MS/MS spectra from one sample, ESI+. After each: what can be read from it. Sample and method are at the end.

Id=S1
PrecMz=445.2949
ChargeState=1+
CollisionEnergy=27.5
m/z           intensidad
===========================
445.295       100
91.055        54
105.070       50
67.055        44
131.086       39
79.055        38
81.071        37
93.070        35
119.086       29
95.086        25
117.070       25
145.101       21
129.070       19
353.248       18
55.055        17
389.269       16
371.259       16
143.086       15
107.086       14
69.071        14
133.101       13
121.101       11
The ion is C27H41O5+. Estimated probability 0.99.
Peaks:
445.295 C27H41O5+ precursor
389.269 C24H37O4+ (loss of C3H4O)
371.259 C24H35O3+ (loss of C3H6O2)
353.248 C24H33O2+ (loss of C3H8O3)
145.101 C11H13+
143.086 C11H11+
133.101 C10H13+
131.086 C10H11+
129.070 C10H9+
121.101 C9H13+
119.086 C9H11+
117.070 C9H9+
107.086 C8H11+
105.070 C8H9+
95.086 C7H11+
93.070 C7H9+
91.055 C7H7+
81.071 C6H9+
79.055 C6H7+
69.071 C5H9+
67.055 C5H7+
55.055 C4H7+

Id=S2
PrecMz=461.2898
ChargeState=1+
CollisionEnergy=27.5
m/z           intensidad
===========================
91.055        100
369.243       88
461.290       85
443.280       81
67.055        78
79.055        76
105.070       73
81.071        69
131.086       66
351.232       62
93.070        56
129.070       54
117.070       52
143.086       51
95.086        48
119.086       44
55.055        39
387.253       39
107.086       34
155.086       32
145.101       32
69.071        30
The ion is C27H41O6+. Estimated probability 0.99.
Peaks:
461.290 C27H41O6+ precursor
443.280 C27H39O5+ (loss of H2O)
387.253 C24H35O4+ (loss of C3H6O2)
369.243 C24H33O3+ (loss of C3H8O3)
351.232 C24H31O2+
155.086 C12H11+
145.101 C11H13+
143.086 C11H11+
131.086 C10H11+
129.070 C10H9+
119.086 C9H11+
117.070 C9H9+
107.086 C8H11+
105.070 C8H9+
95.086 C7H11+
93.070 C7H9+
91.055 C7H7+
81.071 C6H9+
79.055 C6H7+
69.071 C5H9+
67.055 C5H7+
55.055 C4H7+

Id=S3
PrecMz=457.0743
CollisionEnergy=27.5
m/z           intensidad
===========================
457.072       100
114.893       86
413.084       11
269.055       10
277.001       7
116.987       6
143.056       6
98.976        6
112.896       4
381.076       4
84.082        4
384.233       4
No confident match or formula.

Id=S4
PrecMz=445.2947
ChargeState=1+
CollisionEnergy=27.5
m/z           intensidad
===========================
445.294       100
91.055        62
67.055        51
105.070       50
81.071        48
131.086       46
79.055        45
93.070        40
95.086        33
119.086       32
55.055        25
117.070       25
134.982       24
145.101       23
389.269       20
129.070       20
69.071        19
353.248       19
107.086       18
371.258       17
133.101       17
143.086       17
The ion is C27H41O5+. Estimated probability 0.99.
Peaks:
445.294 C27H41O5+ precursor
389.269 C24H37O4+ (loss of C3H4O)
371.258 C24H35O3+ (loss of C3H6O2)
353.248 C24H33O2+ (loss of C3H8O3)
145.101 C11H13+
143.086 C11H11+
133.101 C10H13+
131.086 C10H11+
129.070 C10H9+
119.086 C9H11+
117.070 C9H9+
107.086 C8H11+
105.070 C8H9+
95.086 C7H11+
93.070 C7H9+
91.055 C7H7+
81.071 C6H9+
79.055 C6H7+
69.071 C5H9+
67.055 C5H7+
55.055 C4H7+

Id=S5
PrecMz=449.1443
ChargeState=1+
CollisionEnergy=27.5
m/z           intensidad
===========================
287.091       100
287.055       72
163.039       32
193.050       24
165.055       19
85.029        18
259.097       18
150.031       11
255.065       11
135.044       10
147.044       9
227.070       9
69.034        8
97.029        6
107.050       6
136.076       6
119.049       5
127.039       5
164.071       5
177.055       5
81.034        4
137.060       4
C22H25O10+; most likely C22H24O10 as [M+H]+. No structure assigned. Estimated probability 0.80.
Peaks:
287.091 C16H15O5+
287.055 C15H11O6+
259.097 C15H15O4+
255.065 C15H11O4+
227.070 C14H11O3+
193.050 C10H9O4+
177.055 C10H9O3+
165.055 C9H9O3+
163.039 C9H7O3+
150.031 C8H6O3+•
147.044 C9H7O2+
137.060 C8H9O2+
135.044 C8H7O2+
127.039 C6H7O3+
119.049 C8H7O+
107.050 C7H7O+
97.029 C5H5O2+
85.029 C4H5O2+
81.034 C5H5O+
69.034 C4H5O+

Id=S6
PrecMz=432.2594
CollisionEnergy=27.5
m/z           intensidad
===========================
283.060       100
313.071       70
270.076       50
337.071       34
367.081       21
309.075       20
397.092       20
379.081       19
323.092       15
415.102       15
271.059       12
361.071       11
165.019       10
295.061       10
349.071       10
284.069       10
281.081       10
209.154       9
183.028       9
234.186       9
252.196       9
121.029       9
No annotation.

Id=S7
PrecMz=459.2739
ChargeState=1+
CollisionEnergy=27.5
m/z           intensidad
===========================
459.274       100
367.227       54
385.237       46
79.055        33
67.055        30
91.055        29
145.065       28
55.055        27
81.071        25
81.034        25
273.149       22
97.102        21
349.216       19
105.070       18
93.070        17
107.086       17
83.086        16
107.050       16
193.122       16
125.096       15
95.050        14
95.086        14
The ion is C27H39O6+. Estimated probability 0.96.
Peaks:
459.274 C27H39O6+ precursor
385.237 C24H33O4+ (loss of C3H6O2)
367.227 C24H31O3+ (loss of C3H8O3)
349.216 C24H29O2+
273.149 C17H21O3+
193.122 C12H17O2+
145.065 C10H9O+
125.096 C8H13O+
107.086 C8H11+
107.050 C7H7O+
105.070 C8H9+
97.102 C7H13+
95.086 C7H11+
95.050 C6H7O+
93.070 C7H9+
91.055 C7H7+
83.086 C6H11+
81.071 C6H9+
81.034 C5H5O+
79.055 C6H7+
67.055 C5H7+
55.055 C4H7+

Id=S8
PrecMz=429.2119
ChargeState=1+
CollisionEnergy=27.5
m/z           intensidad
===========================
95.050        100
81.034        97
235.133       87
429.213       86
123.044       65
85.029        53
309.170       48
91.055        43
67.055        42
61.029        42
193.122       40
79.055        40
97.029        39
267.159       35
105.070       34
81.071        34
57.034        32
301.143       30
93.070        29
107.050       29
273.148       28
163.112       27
The ion is C21H33O9+. Estimated probability 0.96.
Peaks:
429.213 C21H33O9+ precursor
309.170 C17H25O5+
301.143 C18H21O4+
267.159 C15H23O4+
235.133 C14H19O3+
193.122 C12H17O2+
163.112 C11H15O+
123.044 C7H7O2+
107.050 C7H7O+
105.070 C8H9+
97.029 C5H5O2+
95.050 C6H7O+
93.070 C7H9+
91.055 C7H7+
85.029 C4H5O2+
81.071 C6H9+
81.034 C5H5O+
79.055 C6H7+
67.055 C5H7+
61.029 C2H5O2+
57.034 C3H5O+

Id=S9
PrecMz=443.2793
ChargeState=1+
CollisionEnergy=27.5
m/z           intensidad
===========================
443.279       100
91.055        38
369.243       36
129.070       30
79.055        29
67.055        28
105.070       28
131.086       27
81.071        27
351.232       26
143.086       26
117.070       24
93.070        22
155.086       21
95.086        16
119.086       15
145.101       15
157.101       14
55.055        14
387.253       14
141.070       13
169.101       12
The ion is C27H39O5+. Estimated probability 1.00.
Peaks:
443.279 C27H39O5+ precursor
387.253 C24H35O4+ (loss of C3H4O)
369.243 C24H33O3+ (loss of C3H6O2)
351.232 C24H31O2+ (loss of C3H8O3)
169.101 C13H13+
157.101 C12H13+
155.086 C12H11+
145.101 C11H13+
143.086 C11H11+
141.070 C11H9+
131.086 C10H11+
129.070 C10H9+
119.086 C9H11+
117.070 C9H9+
105.070 C8H9+
95.086 C7H11+
93.070 C7H9+
91.055 C7H7+
81.071 C6H9+
79.055 C6H7+
67.055 C5H7+
55.055 C4H7+

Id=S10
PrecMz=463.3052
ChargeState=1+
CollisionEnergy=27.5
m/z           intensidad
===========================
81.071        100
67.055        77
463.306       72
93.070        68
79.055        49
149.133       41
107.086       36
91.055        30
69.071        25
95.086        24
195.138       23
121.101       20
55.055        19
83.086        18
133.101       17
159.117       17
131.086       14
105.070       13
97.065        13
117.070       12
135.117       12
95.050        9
The ion is C27H43O6+. Estimated probability 0.95.
Peaks:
463.306 C27H43O6+ precursor
195.138 C12H19O2+
159.117 C12H15+
149.133 C11H17+
135.117 C10H15+
133.101 C10H13+
131.086 C10H11+
121.101 C9H13+
117.070 C9H9+
107.086 C8H11+
105.070 C8H9+
97.065 C6H9O+
95.086 C7H11+
95.050 C6H7O+
93.070 C7H9+
91.055 C7H7+
83.086 C6H11+
81.071 C6H9+
79.055 C6H7+
69.071 C5H9+
67.055 C5H7+
55.055 C4H7+

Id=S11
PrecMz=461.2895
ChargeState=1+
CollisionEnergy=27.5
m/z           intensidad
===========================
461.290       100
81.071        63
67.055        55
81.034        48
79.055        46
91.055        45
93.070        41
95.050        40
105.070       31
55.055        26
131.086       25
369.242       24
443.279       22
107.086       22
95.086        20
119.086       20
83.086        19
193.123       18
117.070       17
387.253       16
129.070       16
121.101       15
The ion is C27H41O6+. Estimated probability 0.97.
Peaks:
461.290 C27H41O6+ precursor
443.279 C27H39O5+ (loss of H2O)
387.253 C24H35O4+ (loss of C3H6O2)
369.242 C24H33O3+ (loss of C3H8O3)
193.123 C12H17O2+
131.086 C10H11+
129.070 C10H9+
121.101 C9H13+
119.086 C9H11+
117.070 C9H9+
107.086 C8H11+
105.070 C8H9+
95.086 C7H11+
95.050 C6H7O+
93.070 C7H9+
91.055 C7H7+
83.086 C6H11+
81.071 C6H9+
81.034 C5H5O+
79.055 C6H7+
67.055 C5H7+
55.055 C4H7+

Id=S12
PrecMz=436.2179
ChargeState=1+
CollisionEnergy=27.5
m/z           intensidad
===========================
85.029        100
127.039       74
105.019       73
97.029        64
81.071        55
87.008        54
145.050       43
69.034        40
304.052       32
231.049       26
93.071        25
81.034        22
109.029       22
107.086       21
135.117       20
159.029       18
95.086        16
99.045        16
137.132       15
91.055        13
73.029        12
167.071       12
C19H34NO10+; most likely C19H30O10 as [M+NH4]+. No structure assigned. Estimated probability 0.94.
Peaks:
167.071 C9H11O3+
159.029 C6H7O5+
145.050 C6H9O4+
137.132 C10H17+
135.117 C10H15+
127.039 C6H7O3+
109.029 C6H5O2+
107.086 C8H11+
105.019 C3H5O4+
99.045 C5H7O2+
97.029 C5H5O2+
95.086 C7H11+
93.071 C7H9+
91.055 C7H7+
87.008 C3H3O3+
85.029 C4H5O2+
81.071 C6H9+
81.034 C5H5O+
73.029 C3H5O2+
69.034 C4H5O+
Chance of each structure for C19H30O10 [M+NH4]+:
CC(C)C1=CC(OC2OC(COC(=O)CC(=O)O)C(O)C(O)C2O)C(C)(O)CC1, p=10%
CC(C)C1=C(OC2OC(COC(=O)CC(=O)O)C(O)C(O)C2O)CC(C)(O)CC1, p=4%
not listed, p=86%

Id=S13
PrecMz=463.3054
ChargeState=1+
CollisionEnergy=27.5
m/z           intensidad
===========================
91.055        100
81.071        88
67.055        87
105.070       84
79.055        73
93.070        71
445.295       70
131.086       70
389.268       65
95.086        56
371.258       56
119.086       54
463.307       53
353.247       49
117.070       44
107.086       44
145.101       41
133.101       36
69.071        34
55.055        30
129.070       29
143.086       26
The ion is C27H43O6+. Estimated probability 0.93.
Peaks:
463.307 C27H43O6+ precursor
445.295 C27H41O5+ (loss of H2O)
389.268 C24H37O4+ (loss of C3H6O2)
371.258 C24H35O3+ (loss of C3H8O3)
353.247 C24H33O2+
145.101 C11H13+
143.086 C11H11+
133.101 C10H13+
131.086 C10H11+
129.070 C10H9+
119.086 C9H11+
117.070 C9H9+
107.086 C8H11+
105.070 C8H9+
95.086 C7H11+
93.070 C7H9+
91.055 C7H7+
81.071 C6H9+
79.055 C6H7+
69.071 C5H9+
67.055 C5H7+
55.055 C4H7+

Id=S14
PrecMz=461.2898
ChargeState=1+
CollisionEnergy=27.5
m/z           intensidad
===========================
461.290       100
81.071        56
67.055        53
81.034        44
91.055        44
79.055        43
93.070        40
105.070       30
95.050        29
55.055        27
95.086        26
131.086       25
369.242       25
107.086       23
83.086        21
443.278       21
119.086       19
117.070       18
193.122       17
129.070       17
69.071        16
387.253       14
The ion is C27H41O6+. Estimated probability 0.97.
Peaks:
461.290 C27H41O6+ precursor
443.278 C27H39O5+ (loss of H2O)
387.253 C24H35O4+ (loss of C3H6O2)
369.242 C24H33O3+ (loss of C3H8O3)
193.122 C12H17O2+
131.086 C10H11+
129.070 C10H9+
119.086 C9H11+
117.070 C9H9+
107.086 C8H11+
105.070 C8H9+
95.086 C7H11+
95.050 C6H7O+
93.070 C7H9+
91.055 C7H7+
83.086 C6H11+
81.071 C6H9+
81.034 C5H5O+
79.055 C6H7+
69.071 C5H9+
67.055 C5H7+
55.055 C4H7+

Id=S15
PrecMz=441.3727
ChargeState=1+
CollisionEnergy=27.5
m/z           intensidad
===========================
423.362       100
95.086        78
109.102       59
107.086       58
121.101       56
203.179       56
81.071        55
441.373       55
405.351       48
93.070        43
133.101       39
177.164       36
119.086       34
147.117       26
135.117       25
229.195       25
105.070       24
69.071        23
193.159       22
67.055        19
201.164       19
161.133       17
The ion is C30H49O2+. Likely class: Prenol lipids. Estimated probability 1.00.
Peaks:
441.373 C30H49O2+ precursor
423.362 C30H47O+ (loss of H2O)
405.351 C30H45+ (loss of 2 H2O)
229.195 C17H25+
203.179 C15H23+
201.164 C15H21+
193.159 C13H21O+
177.164 C13H21+
161.133 C12H17+
147.117 C11H15+
135.117 C10H15+
133.101 C10H13+
121.101 C9H13+
119.086 C9H11+
109.102 C8H13+
107.086 C8H11+
105.070 C8H9+
95.086 C7H11+
93.070 C7H9+
81.071 C6H9+
69.071 C5H9+
67.055 C5H7+

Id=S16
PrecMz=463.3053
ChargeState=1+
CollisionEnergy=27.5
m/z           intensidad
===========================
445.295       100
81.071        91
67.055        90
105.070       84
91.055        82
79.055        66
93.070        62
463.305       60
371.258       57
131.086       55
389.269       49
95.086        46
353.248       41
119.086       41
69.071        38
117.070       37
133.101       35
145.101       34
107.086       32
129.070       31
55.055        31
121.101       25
The ion is C27H43O6+. Estimated probability 0.93.
Peaks:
463.305 C27H43O6+ precursor
445.295 C27H41O5+ (loss of H2O)
389.269 C24H37O4+ (loss of C3H6O2)
371.258 C24H35O3+ (loss of C3H8O3)
353.248 C24H33O2+
145.101 C11H13+
133.101 C10H13+
131.086 C10H11+
129.070 C10H9+
121.101 C9H13+
119.086 C9H11+
117.070 C9H9+
107.086 C8H11+
105.070 C8H9+
95.086 C7H11+
93.070 C7H9+
91.055 C7H7+
81.071 C6H9+
79.055 C6H7+
69.071 C5H9+
67.055 C5H7+
55.055 C4H7+

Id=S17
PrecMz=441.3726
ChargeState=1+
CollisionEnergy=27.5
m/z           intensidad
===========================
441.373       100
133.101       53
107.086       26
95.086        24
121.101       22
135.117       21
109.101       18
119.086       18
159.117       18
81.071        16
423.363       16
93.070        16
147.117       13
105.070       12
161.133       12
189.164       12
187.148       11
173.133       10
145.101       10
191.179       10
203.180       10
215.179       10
The ion is C30H49O2+. Likely class: Prenol lipids. Estimated probability 1.00.
Peaks:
441.373 C30H49O2+ precursor
423.363 C30H47O+ (loss of H2O)
215.179 C16H23+
203.180 C15H23+
191.179 C14H23+
189.164 C14H21+
187.148 C14H19+
173.133 C13H17+
161.133 C12H17+
159.117 C12H15+
147.117 C11H15+
145.101 C11H13+
135.117 C10H15+
133.101 C10H13+
121.101 C9H13+
119.086 C9H11+
109.101 C8H13+
107.086 C8H11+
105.070 C8H9+
95.086 C7H11+
93.070 C7H9+
81.071 C6H9+
Chance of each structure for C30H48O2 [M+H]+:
allobetulone, CC1(C)CCC23CCC4(C)C(CCC5C6(C)CCC(=O)C(C)(C)C6CCC54C)C2C1OC3, p=8%
Betulinaldehyde, C=C(C)C1CCC2(C=O)CCC3(C)C(CCC4C5(C)CCC(O)C(C)(C)C5CCC43C)C12, p=4%
CC1(C)CCC23CCC4(C)C(CCC5C6(C)C(=O)CCC(C)(C)C6CCC54C)C2C1OC3, p=4%
C=C(C=O)C1CCC2(C)CCC3(C)C(CCC4C5(C)CCC(O)C(C)(C)C5CCC43C)C12, p=3%
not listed, p=81%

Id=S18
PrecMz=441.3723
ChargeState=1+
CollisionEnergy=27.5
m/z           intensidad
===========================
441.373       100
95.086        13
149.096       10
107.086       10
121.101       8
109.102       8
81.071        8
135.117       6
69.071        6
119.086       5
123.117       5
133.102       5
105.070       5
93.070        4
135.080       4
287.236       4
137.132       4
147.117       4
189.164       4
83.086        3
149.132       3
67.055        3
C30H49O2+; most likely C30H48O2 as [M+H]+. No structure assigned. Likely class: Prenol lipids. Estimated probability 0.81.
Peaks:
441.373 C30H49O2+ precursor
189.164 C14H21+
149.132 C11H17+
149.096 C10H13O+
147.117 C11H15+
137.132 C10H17+
135.117 C10H15+
135.080 C9H11O+
133.102 C10H13+
123.117 C9H15+
121.101 C9H13+
119.086 C9H11+
109.102 C8H13+
107.086 C8H11+
105.070 C8H9+
95.086 C7H11+
93.070 C7H9+
83.086 C6H11+
81.071 C6H9+
69.071 C5H9+
67.055 C5H7+
Chance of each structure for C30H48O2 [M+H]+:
allobetulone, CC1(C)CCC23CCC4(C)C(CCC5C6(C)CCC(=O)C(C)(C)C6CCC54C)C2C1OC3, p=8%
Canophyllal, CC1C(=O)CCC2C1(C)CCC1C2(C)CCC2(C)C3CC(C)(C)CCC3(C=O)CCC12C, p=6%
not listed, p=86%

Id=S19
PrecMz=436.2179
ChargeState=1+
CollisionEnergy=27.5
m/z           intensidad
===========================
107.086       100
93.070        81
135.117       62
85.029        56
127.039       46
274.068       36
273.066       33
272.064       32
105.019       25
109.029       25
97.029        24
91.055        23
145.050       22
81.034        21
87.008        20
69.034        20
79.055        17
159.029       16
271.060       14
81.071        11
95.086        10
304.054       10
C19H34NO10+; most likely C19H30O10 as [M+NH4]+. No structure assigned. Estimated probability 0.96.
Peaks:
274.068 C11H14O8+•
159.029 C6H7O5+
145.050 C6H9O4+
135.117 C10H15+
127.039 C6H7O3+
109.029 C6H5O2+
107.086 C8H11+
105.019 C3H5O4+
97.029 C5H5O2+
95.086 C7H11+
93.070 C7H9+
91.055 C7H7+
87.008 C3H3O3+
85.029 C4H5O2+
81.071 C6H9+
81.034 C5H5O+
79.055 C6H7+
69.034 C4H5O+
Chance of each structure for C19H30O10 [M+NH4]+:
CC(C)C1=CC(OC2OC(COC(=O)CC(=O)O)C(O)C(O)C2O)C(C)(O)CC1, p=10%
CC(C)C1=C(OC2OC(COC(=O)CC(=O)O)C(O)C(O)C2O)CC(C)(O)CC1, p=4%
not listed, p=86%

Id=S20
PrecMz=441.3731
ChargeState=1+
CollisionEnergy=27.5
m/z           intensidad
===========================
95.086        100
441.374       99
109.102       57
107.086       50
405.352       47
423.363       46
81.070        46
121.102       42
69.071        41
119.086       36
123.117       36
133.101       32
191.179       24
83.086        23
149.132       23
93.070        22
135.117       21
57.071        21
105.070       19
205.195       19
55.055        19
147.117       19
C30H49O2+; most likely C30H48O2 as [M+H]+. No structure assigned. Likely class: Prenol lipids. Estimated probability 0.82.
Peaks:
441.374 C30H49O2+ precursor
423.363 C30H47O+ (loss of H2O)
405.352 C30H45+ (loss of 2 H2O)
205.195 C15H25+
191.179 C14H23+
149.132 C11H17+
147.117 C11H15+
135.117 C10H15+
133.101 C10H13+
123.117 C9H15+
121.102 C9H13+
119.086 C9H11+
109.102 C8H13+
107.086 C8H11+
105.070 C8H9+
95.086 C7H11+
93.070 C7H9+
83.086 C6H11+
81.070 C6H9+
69.071 C5H9+
57.071 C4H9+
55.055 C4H7+
Chance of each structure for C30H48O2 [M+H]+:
allobetulone, CC1(C)CCC23CCC4(C)C(CCC5C6(C)CCC(=O)C(C)(C)C6CCC54C)C2C1OC3, p=8%
Canophyllal, CC1C(=O)CCC2C1(C)CCC1C2(C)CCC2(C)C3CC(C)(C)CCC3(C=O)CCC12C, p=6%
not listed, p=86%

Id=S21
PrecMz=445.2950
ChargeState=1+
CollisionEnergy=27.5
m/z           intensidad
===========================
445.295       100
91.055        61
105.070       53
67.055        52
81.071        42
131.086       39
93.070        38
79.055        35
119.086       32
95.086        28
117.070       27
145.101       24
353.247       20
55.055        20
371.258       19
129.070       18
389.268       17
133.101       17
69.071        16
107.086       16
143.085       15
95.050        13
The ion is C27H41O5+. Estimated probability 0.99.
Peaks:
445.295 C27H41O5+ precursor
389.268 C24H37O4+ (loss of C3H4O)
371.258 C24H35O3+ (loss of C3H6O2)
353.247 C24H33O2+ (loss of C3H8O3)
145.101 C11H13+
143.085 C11H11+
133.101 C10H13+
131.086 C10H11+
129.070 C10H9+
119.086 C9H11+
117.070 C9H9+
107.086 C8H11+
105.070 C8H9+
95.086 C7H11+
95.050 C6H7O+
93.070 C7H9+
91.055 C7H7+
81.071 C6H9+
79.055 C6H7+
69.071 C5H9+
67.055 C5H7+
55.055 C4H7+

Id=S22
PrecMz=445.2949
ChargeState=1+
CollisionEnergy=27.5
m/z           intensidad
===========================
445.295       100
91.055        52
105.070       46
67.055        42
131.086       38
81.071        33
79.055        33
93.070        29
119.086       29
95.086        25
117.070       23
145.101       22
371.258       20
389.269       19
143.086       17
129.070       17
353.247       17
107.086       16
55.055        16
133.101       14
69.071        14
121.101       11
The ion is C27H41O5+. Estimated probability 0.99.
Peaks:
445.295 C27H41O5+ precursor
389.269 C24H37O4+ (loss of C3H4O)
371.258 C24H35O3+ (loss of C3H6O2)
353.247 C24H33O2+ (loss of C3H8O3)
145.101 C11H13+
143.086 C11H11+
133.101 C10H13+
131.086 C10H11+
129.070 C10H9+
121.101 C9H13+
119.086 C9H11+
117.070 C9H9+
107.086 C8H11+
105.070 C8H9+
95.086 C7H11+
93.070 C7H9+
91.055 C7H7+
81.071 C6H9+
79.055 C6H7+
69.071 C5H9+
67.055 C5H7+
55.055 C4H7+

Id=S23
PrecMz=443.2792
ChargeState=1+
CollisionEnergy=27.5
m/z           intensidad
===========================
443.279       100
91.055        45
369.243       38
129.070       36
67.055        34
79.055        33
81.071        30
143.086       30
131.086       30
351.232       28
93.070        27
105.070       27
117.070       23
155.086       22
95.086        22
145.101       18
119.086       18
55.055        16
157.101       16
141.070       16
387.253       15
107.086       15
The ion is C27H39O5+. Estimated probability 1.00.
Peaks:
443.279 C27H39O5+ precursor
387.253 C24H35O4+ (loss of C3H4O)
369.243 C24H33O3+ (loss of C3H6O2)
351.232 C24H31O2+ (loss of C3H8O3)
157.101 C12H13+
155.086 C12H11+
145.101 C11H13+
143.086 C11H11+
141.070 C11H9+
131.086 C10H11+
129.070 C10H9+
119.086 C9H11+
117.070 C9H9+
107.086 C8H11+
105.070 C8H9+
95.086 C7H11+
93.070 C7H9+
91.055 C7H7+
81.071 C6H9+
79.055 C6H7+
67.055 C5H7+
55.055 C4H7+

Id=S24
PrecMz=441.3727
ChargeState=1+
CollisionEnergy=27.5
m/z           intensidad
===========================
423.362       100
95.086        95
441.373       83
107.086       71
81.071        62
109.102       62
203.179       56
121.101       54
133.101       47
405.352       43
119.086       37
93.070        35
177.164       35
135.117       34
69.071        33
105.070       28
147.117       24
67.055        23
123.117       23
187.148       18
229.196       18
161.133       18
The ion is C30H49O2+. Likely class: Prenol lipids. Estimated probability 1.00.
Peaks:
441.373 C30H49O2+ precursor
423.362 C30H47O+ (loss of H2O)
405.352 C30H45+ (loss of 2 H2O)
229.196 C17H25+
203.179 C15H23+
187.148 C14H19+
177.164 C13H21+
161.133 C12H17+
147.117 C11H15+
135.117 C10H15+
133.101 C10H13+
123.117 C9H15+
121.101 C9H13+
119.086 C9H11+
109.102 C8H13+
107.086 C8H11+
105.070 C8H9+
95.086 C7H11+
93.070 C7H9+
81.071 C6H9+
69.071 C5H9+
67.055 C5H7+

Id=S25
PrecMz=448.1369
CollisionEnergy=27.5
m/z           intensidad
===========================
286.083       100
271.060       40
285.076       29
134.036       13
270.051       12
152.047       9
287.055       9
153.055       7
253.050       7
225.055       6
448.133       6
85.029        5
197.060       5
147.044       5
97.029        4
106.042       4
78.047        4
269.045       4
Unassigned.

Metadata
Source given for the study: Wisteria sinensis
Acquired on: Q Exactive
Study: Reference metabolome of Wisteria sinensis, several tissues, redundant spectra removed
